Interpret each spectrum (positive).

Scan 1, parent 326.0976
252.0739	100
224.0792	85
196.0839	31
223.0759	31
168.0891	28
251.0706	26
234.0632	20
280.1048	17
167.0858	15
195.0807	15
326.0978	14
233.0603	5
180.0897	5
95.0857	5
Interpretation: No confident match or formula. Retention time: 10.2 min.

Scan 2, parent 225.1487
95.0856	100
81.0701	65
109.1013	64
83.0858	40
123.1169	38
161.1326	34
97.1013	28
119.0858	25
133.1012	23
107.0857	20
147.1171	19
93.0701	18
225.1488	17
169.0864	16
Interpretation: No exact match. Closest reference: Brassylic acid, O=C(O)CCCCCCCCCCCC(=O)O ([M+H-H2O]+ 227.1642), shifted by -2.0157 (-H2). That gives C13H21O3+. The scaffold is a hypothesis. Retention time: 9.6 min.

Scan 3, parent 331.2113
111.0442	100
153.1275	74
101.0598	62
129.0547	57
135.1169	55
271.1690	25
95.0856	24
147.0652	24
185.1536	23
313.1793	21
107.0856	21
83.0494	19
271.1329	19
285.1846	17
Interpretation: Likely formula C17H30O6 ([M+H]+, ion C17H31O6+). Likely class: Fatty Acyls. Confidence 0.94. Retention time: 9.8 min.

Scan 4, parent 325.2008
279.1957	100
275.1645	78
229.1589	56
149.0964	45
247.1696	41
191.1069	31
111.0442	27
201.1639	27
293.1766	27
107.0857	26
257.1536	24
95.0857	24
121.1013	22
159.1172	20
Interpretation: The ion is C18H29O5+. Confidence 1.00. Retention time: 10.0 min.

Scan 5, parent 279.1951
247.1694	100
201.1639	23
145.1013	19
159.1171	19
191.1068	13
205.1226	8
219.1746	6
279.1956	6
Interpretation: The ion is C17H27O3+. Confidence 1.00. Retention time: 10.3 min.

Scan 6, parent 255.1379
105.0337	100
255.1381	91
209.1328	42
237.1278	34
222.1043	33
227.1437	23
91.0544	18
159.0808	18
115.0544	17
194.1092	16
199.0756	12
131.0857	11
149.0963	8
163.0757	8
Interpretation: The ion is C17H19O2+. Confidence 1.00. Retention time: 9.9 min.

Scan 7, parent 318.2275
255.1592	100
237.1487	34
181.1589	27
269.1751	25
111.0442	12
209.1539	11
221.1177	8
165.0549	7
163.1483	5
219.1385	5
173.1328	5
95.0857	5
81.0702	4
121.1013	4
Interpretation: Likely formula C16H28O5 ([M+NH4]+, ion C16H32NO5+). Confidence 0.98. Retention time: 10.0 min.

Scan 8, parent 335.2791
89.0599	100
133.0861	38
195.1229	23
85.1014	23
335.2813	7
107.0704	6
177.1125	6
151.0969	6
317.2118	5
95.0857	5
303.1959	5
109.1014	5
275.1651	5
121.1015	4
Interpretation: Likely formula C18H38O5 ([M+H]+, ion C18H39O5+). Confidence 0.96. Retention time: 10.4 min.
Chance of each structure for C18H38O5 [M+H]+: 2-[2-[2-(2-decoxyethoxy)ethoxy]ethoxy]ethanol, CCCCCCCCCCOCCOCCOCCOCCO: 0.30; 2-[2-[2-[2-(3-methylnonoxy)ethoxy]ethoxy]ethoxy]ethanol, CCCCCCC(C)CCOCCOCCOCCOCCO: 0.07; 2-[2-[2-[2-(8-methylnonoxy)ethoxy]ethoxy]ethoxy]ethanol, CC(C)CCCCCCCOCCOCCOCCOCCO: 0.06; 2-[2-[2-[2-(7-methylnonoxy)ethoxy]ethoxy]ethoxy]ethanol, CCC(C)CCCCCCOCCOCCOCCOCCO: 0.03; something else: 0.54

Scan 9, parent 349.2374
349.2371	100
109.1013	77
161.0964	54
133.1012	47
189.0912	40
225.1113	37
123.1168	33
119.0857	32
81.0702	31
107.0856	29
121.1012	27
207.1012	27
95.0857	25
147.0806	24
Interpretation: The ion is C21H33O4+. Confidence 1.00. Retention time: 10.4 min.

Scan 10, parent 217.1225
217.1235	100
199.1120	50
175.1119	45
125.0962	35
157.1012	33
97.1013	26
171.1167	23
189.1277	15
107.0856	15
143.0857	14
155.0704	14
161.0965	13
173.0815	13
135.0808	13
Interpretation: The ion is C14H17O2+. Confidence 1.00. Retention time: 9.9 min.

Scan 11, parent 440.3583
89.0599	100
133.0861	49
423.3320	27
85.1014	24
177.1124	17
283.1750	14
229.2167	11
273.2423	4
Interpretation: Likely formula C22H46O7 ([M+NH4]+, ion C22H50NO7+). Likely class: Organooxygen compounds. Confidence 0.98. Retention time: 10.3 min.
Chance of each structure for C22H46O7 [M+NH4]+: CCCCCCCCCCOCCOCCOCCOCCOCCOCCO: 0.45; CC(C)CCCCCCCOCCOCCOCCOCCOCCOCCO: 0.06; something else: 0.49

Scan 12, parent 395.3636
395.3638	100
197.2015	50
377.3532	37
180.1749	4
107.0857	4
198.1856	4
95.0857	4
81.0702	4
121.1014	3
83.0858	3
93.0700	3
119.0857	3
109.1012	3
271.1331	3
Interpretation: Best ion formula, uncertain: C24H47N2O2+. Confidence 0.87. Retention time: 10.0 min.

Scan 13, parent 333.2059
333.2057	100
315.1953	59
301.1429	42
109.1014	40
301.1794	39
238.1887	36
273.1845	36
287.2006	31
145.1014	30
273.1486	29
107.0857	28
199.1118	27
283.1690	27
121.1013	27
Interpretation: Fragment formulas: 315.1953 C20H27O3+, 301.1794 C19H25O3+, 109.1014 C8H13+. The ion is C20H29O4+. Confidence 1.00. Retention time: 10.1 min.
Chance of each structure for C20H28O4 [M+H]+: Gibberellin A12, C=C1CC23CC1CCC2C1(C)CCCC(C)(C(=O)O)C1C3C(=O)O: 0.06; COC12CCC3(C)C(CCC4C5(C)CCCC43OC5=O)(C1)C(=O)C2: 0.06; something else: 0.88

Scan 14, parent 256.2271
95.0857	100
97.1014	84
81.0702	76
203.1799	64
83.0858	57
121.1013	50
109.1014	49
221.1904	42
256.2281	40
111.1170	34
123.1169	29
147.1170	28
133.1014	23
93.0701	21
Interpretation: The ion is C15H30NO2+. Confidence 0.99. Retention time: 10.2 min.

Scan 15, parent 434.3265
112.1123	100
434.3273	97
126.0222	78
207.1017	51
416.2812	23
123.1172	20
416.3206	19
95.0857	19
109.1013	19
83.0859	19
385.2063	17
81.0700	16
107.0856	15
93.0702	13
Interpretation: Fragment formulas: 207.1017 C12H15O3+, 123.1172 C9H15+, 112.1123 C7H14N+, 109.1013 C8H13+, 95.0857 C7H11+, 83.0859 C6H11+. The ion is C26H44NO4+. Confidence 0.95. Retention time: 10.1 min.

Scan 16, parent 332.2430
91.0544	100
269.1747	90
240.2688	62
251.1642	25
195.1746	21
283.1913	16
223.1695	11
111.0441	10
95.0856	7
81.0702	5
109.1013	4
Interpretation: Fragments: 269.1747 C15H25O4+, 91.0544 C7H7+. The ion is C17H34NO5+. Confidence 0.98. Retention time: 10.3 min.

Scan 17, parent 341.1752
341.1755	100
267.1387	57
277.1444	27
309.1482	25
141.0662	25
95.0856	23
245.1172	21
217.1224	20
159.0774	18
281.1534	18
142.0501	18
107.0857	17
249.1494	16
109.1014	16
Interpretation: The ion is C21H25O4+. Confidence 1.00. Retention time: 9.9 min.

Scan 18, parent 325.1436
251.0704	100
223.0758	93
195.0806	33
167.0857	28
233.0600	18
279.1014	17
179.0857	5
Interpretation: Assigned ions: 251.0704 C16H11O3+, 223.0758 C15H11O2+. The ion is C20H21O4+. Confidence 1.00. Retention time: 10.2 min.

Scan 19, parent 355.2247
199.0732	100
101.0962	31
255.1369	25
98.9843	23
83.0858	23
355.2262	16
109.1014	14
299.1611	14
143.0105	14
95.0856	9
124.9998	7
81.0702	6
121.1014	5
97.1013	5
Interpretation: Likely formula C16H35O6P ([M+H]+, ion C16H36O6P+). Likely class: Organic phosphoric acids and derivatives. Confidence 0.96. Retention time: 10.4 min.
Chance of each structure for C16H35O6P [M+H]+: CCCCOCCOP(=O)(OCCCC)OCCOCCCC (in silico): 0.22; something else: 0.78

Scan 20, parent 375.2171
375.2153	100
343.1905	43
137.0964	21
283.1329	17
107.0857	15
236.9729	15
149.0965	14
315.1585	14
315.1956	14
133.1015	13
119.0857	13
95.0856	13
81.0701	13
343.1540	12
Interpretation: The ion is C22H31O5+. Confidence 1.00. Retention time: 10.1 min.

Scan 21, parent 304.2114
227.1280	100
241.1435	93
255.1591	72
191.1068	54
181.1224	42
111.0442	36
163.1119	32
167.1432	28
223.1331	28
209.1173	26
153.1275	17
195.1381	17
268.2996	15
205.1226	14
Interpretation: Main product ions: 255.1591 C14H23O4+, 241.1435 C13H21O4+, 227.1280 C12H19O4+, 191.1068 C12H15O2+, 163.1119 C11H15O+, 111.0442 C6H7O2+. Likely formula C15H26O5 ([M+NH4]+, ion C15H30NO5+). Confidence 0.90. Retention time: 9.7 min.

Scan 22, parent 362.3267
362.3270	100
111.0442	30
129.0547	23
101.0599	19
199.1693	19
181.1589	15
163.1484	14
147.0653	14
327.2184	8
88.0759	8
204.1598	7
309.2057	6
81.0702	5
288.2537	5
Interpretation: The ion is C20H44NO4+. Confidence 0.95. Retention time: 9.6 min.

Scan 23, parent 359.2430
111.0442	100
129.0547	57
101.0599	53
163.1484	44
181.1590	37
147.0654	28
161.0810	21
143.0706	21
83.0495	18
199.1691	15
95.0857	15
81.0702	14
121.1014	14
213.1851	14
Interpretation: Peaks explained: 129.0547 C6H9O3+, 111.0442 C6H7O2+. Likely formula C19H34O6 ([M+H]+, ion C19H35O6+). Confidence 0.97. Retention time: 10.3 min.

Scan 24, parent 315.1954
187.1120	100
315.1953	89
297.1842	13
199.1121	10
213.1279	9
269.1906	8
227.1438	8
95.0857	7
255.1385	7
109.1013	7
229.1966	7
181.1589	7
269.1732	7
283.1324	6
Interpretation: Peaks explained: 297.1842 C20H25O2+, 187.1120 C13H15O+. The ion is C20H27O3+. Confidence 1.00. Retention time: 10.2 min.

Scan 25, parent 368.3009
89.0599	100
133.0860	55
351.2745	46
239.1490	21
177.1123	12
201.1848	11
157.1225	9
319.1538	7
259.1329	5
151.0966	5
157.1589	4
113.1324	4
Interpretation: Fragments: 351.2745 C18H39O6+, 239.1490 C10H23O6+, 133.0860 C6H13O3+, 89.0599 C4H9O2+. Likely formula C18H38O6 ([M+NH4]+, ion C18H42NO6+). Likely class: Organooxygen compounds. Confidence 0.98. Retention time: 9.6 min.
Chance of each structure for C18H38O6 [M+NH4]+: 3,6,9,12,15-Pentaoxatricosan-1-ol, CCCCCCCCOCCOCCOCCOCCOCCO: 0.13; something else: 0.87

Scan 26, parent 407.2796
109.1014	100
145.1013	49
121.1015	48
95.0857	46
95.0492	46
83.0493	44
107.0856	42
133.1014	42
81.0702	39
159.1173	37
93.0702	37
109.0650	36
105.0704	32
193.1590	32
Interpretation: The ion is C24H39O5+. Confidence 1.00. Retention time: 10.2 min.

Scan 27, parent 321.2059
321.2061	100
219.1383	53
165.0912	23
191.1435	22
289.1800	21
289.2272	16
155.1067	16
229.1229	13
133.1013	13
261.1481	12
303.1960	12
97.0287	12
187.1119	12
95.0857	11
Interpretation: Fragment formulas: 289.1800 C18H25O3+, 219.1383 C14H19O2+, 191.1435 C13H19O+, 165.0912 C10H13O2+, 155.1067 C9H15O2+, 133.1013 C10H13+. Likely formula C19H28O4 ([M+H]+, ion C19H29O4+). Confidence 0.82. Retention time: 10.1 min.

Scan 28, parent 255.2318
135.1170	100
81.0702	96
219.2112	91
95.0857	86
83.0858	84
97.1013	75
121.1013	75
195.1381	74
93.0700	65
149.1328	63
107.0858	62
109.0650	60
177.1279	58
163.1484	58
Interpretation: The ion is C16H31O2+. Likely class: Fatty Acyls. Confidence 1.00. Retention time: 10.2 min.

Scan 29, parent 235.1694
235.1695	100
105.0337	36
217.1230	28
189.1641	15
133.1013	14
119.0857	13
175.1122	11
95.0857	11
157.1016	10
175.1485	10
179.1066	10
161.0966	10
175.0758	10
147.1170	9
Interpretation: Assigned ions: 189.1641 C14H21+, 175.1122 C12H15O+, 133.1013 C10H13+, 119.0857 C9H11+, 105.0337 C7H5O+, 95.0857 C7H11+. The ion is C15H23O2+. Confidence 0.99. Retention time: 10.1 min.

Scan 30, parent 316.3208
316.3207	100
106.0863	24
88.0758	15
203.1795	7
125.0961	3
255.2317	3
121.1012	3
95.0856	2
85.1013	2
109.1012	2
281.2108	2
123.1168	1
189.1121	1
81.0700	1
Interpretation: Fragments: 125.0961 C8H13O+, 121.1012 C9H13+, 95.0856 C7H11+. The ion is C19H42NO2+. Confidence 0.91. Retention time: 9.8 min.

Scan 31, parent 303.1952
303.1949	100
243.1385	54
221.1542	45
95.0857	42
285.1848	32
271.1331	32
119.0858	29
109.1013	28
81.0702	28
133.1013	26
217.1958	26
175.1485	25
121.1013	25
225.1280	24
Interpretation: The ion is C19H27O3+. Confidence 1.00. Retention time: 9.9 min.

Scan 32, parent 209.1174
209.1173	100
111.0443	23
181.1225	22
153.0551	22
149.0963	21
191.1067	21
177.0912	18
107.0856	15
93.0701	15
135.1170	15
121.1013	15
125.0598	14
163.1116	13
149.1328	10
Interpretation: Peaks explained: 191.1067 C12H15O2+, 181.1225 C11H17O2+, 177.0912 C11H13O2+, 153.0551 C8H9O3+, 149.0963 C10H13O+, 111.0443 C6H7O2+. The ion is C12H17O3+. Confidence 1.00. Retention time: 10.1 min.

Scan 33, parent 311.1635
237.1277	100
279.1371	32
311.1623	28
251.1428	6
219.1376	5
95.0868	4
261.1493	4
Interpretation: The ion is C20H23O3+. Confidence 1.00. Retention time: 9.7 min.

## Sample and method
Source given for the study: environmental samples
Instrument: Q-Exactive
Preparation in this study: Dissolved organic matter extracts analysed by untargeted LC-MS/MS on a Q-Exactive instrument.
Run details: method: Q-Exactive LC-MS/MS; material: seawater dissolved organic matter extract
Project: DOM Scripps Pier - 02162016
